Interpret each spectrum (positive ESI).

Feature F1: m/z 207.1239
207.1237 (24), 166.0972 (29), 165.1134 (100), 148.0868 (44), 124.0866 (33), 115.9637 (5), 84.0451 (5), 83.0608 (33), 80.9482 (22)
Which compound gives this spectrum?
Composition C10H15N4O+; not identified further. Observed at 442 s.
Peaks:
  207.1237: C10H15N4O+ (precursor)
  166.0972: C8H12N3O+ (loss of C2H3N)
  165.1134: C8H13N4+ (loss of C2H2O)
  148.0868: C8H10N3+ (loss of C2H5NO)
  124.0866: C6H10N3+ (loss of C4H5NO)
  84.0451: C4H6NO+
  83.0608: C4H7N2+

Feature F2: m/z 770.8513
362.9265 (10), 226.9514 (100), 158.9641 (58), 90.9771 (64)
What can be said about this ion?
Not annotated. Observed at 446 s.

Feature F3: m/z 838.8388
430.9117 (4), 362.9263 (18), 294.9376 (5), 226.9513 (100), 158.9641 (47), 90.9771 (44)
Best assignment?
No confident match or formula. Observed at 446 s.

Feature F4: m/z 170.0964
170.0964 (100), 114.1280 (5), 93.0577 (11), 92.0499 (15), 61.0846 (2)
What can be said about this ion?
Composition C12H12N+; not identified further. Observed at 446 s.
Peaks:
  170.0964: C12H12N+ (precursor)
  93.0577: C6H7N+•
  92.0499: C6H6N+ (loss of C6H6)

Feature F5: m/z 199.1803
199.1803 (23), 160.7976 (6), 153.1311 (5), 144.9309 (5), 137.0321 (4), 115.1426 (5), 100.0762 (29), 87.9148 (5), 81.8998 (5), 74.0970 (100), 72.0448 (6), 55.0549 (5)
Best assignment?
Ion C11H23N2O+, likely [M+H]+ of C11H22N2O; structure open. Observed at 449 s.
Peaks:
  199.1803: C11H23N2O+ (precursor)
  100.0762: C5H10NO+ (loss of C6H13N)
  74.0970: C4H12N+
  72.0448: C3H6NO+
  55.0549: C4H7+
Structure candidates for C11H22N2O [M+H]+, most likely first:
  3-cyclohexyl-1,1-diethylurea, CCN(CC)C(=O)NC1CCCCC1: 0.20
  none of these: 0.80

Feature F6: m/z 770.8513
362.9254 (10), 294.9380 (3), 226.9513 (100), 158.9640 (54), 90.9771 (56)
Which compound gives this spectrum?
Unassigned. Observed at 451 s.

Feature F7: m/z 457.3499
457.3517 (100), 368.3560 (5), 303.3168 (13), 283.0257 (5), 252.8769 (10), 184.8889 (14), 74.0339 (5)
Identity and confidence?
No annotation. Observed at 451 s.

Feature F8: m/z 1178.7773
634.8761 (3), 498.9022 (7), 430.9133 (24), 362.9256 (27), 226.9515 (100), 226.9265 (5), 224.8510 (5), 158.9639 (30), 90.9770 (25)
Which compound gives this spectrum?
Unknown. Observed at 453 s.

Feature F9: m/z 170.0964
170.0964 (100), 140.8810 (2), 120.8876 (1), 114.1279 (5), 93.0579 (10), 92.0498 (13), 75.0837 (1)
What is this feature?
Composition C12H12N+; not identified further. Likely class: Benzene and substituted derivatives. Observed at 454 s.
Peaks:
  170.0964: C12H12N+ (precursor)
  93.0579: C6H7N+•
  92.0498: C6H6N+ (loss of C6H6)

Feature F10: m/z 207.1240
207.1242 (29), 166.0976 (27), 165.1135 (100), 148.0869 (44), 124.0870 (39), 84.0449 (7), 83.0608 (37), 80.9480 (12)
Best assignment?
Composition C10H15N4O+; not identified further. Observed at 456 s.
Peaks:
  207.1242: C10H15N4O+ (precursor)
  166.0976: C8H12N3O+ (loss of C2H3N)
  165.1135: C8H13N4+ (loss of C2H2O)
  148.0869: C8H10N3+ (loss of C2H5NO)
  124.0870: C6H10N3+ (loss of C4H5NO)
  84.0449: C4H6NO+
  83.0608: C4H7N2+

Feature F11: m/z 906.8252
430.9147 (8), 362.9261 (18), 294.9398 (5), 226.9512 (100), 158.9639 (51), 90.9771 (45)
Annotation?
No confident match or formula. Observed at 458 s.

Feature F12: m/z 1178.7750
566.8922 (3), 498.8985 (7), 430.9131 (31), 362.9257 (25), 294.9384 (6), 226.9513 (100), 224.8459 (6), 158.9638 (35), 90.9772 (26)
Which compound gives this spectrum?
No annotation. Observed at 459 s.

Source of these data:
Organism or sample type: Escherichia coli
Instrument: Q Exactive HF
Preparation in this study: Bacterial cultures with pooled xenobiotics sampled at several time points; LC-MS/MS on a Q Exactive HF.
Method: Q Exactive HF
Time: time point 6
Project: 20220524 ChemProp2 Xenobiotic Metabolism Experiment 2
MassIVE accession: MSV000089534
